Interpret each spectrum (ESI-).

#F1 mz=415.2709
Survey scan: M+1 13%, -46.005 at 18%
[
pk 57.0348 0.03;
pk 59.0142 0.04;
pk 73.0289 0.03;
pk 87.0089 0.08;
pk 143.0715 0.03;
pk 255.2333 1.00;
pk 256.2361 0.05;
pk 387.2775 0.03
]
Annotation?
Best ion formula, uncertain: C22H39O7-. (p = 0.58). Retention time: 356 s. Collision energy 28.
Assigned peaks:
- 59.0142 = C2H3O2-
- 87.0089 = C3H3O3-
- 255.2333 = C16H31O2-

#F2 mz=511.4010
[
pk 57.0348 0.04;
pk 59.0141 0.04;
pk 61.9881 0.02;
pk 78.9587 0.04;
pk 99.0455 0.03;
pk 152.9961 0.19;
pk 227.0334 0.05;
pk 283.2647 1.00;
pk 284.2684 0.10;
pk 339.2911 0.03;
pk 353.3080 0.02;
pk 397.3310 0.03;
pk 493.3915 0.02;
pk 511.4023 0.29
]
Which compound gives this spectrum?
Composition C30H55O6-; not identified further. (p = 0.97). Retention time: 361 s. Collision energy 28.
Assigned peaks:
- 283.2647 = C18H35O2-
- 511.4023 = precursor

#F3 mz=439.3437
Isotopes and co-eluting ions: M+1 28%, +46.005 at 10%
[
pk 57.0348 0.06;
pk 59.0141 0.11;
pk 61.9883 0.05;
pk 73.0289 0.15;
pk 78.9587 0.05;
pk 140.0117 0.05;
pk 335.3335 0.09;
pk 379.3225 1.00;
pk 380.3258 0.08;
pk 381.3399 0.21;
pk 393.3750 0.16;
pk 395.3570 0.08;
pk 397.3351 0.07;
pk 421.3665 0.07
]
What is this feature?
Composition C26H47O5-; not identified further. (p = 0.95). Retention time: 357 s. Collision energy 28.
Assigned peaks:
- 57.0348 = C3H5O-
- 59.0141 = C2H3O2-
- 73.0289 = C3H5O2-
- 335.3335 = C23H43O-
- 379.3225 = C24H43O3- (loss of C2H4O2)

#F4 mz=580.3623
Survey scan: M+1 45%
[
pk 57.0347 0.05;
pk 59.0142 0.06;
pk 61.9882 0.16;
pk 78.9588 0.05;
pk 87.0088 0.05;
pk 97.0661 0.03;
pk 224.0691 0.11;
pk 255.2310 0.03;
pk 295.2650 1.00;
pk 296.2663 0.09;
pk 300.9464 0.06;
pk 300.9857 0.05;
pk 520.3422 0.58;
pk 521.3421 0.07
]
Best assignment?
Level 3: LPC 19:1 | C27H54NO7P | [M+HCOO]-. The chain is known only by its carbons and double bonds. Retention time: 358 s. Collision energy 28.
Assigned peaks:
- 57.0347 = C3H5O-
- 59.0142 = C2H3O2-
- 78.9588 = O3P-
- 87.0088 = C3H3O3-
- 224.0691 = C7H15NO5P-
- 295.2650 = C19H35O2-
- 520.3422 = C26H51NO7P- (loss of C2H4O2)

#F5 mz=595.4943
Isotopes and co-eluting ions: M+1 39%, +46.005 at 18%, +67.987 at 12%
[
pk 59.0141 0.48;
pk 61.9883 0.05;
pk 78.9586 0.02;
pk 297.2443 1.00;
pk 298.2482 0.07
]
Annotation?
Composition C36H67O6-; not identified further. (p = 0.98). Retention time: 357 s. Collision energy 28.
Assigned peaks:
- 59.0141 = C2H3O2-
- 297.2443 = C18H33O3-

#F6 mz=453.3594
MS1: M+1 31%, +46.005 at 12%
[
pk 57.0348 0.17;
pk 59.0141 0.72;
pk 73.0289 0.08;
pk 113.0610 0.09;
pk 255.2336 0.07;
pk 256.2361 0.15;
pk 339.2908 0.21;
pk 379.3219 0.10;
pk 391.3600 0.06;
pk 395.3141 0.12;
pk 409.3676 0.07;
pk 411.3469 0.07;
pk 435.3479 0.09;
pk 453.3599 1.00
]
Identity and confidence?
Best ion formula, uncertain: C27H49O5-. (p = 0.78). Retention time: 360 s. Collision energy 28.
Assigned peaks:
- 57.0348 = C3H5O-
- 59.0141 = C2H3O2-
- 73.0289 = C3H5O2-
- 113.0610 = C6H9O2-
- 255.2336 = C16H31O2-
- 339.2908 = C21H39O3-
- 379.3219 = C24H43O3- (loss of C3H6O2)
- 391.3600 = C26H47O2- (loss of CH2O3)
- 435.3479 = C27H47O4- (loss of H2O)
- 453.3599 = precursor

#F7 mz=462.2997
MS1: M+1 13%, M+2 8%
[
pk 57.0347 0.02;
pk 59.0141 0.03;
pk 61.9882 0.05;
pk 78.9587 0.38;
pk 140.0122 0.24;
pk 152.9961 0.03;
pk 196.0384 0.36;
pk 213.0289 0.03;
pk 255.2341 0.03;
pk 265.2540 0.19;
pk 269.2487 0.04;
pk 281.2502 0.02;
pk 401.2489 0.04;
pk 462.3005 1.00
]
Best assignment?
Composition C23H45NO6P-; not identified further. (p = 1.00). Retention time: 356 s. Collision energy 28.
Assigned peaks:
- 57.0347 = C3H5O-
- 59.0141 = C2H3O2-
- 78.9587 = O3P-
- 140.0122 = C2H7NO4P-
- 152.9961 = C3H6O5P-
- 196.0384 = C5H11NO5P-
- 255.2341 = C16H31O2-
- 265.2540 = C18H33O-
- 269.2487 = C17H33O2-
- 462.3005 = precursor

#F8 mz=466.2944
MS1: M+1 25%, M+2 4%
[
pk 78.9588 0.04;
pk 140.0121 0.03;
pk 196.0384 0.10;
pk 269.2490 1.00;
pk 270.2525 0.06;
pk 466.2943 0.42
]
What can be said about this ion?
LPE 17:0, C22H46NO7P, [M-H]-; lysophosphatidylethanolamine by its class-specific fragments. Retention time: 357 s. Collision energy 28.
Assigned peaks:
- 78.9588 = O3P-
- 196.0384 = C5H11NO5P-
- 269.2490 = C17H33O2-
- 466.2943 = precursor

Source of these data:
Sample origin: Mus musculus
MS platform: Thermo Q Exactive HF hybrid Orbitrap
Study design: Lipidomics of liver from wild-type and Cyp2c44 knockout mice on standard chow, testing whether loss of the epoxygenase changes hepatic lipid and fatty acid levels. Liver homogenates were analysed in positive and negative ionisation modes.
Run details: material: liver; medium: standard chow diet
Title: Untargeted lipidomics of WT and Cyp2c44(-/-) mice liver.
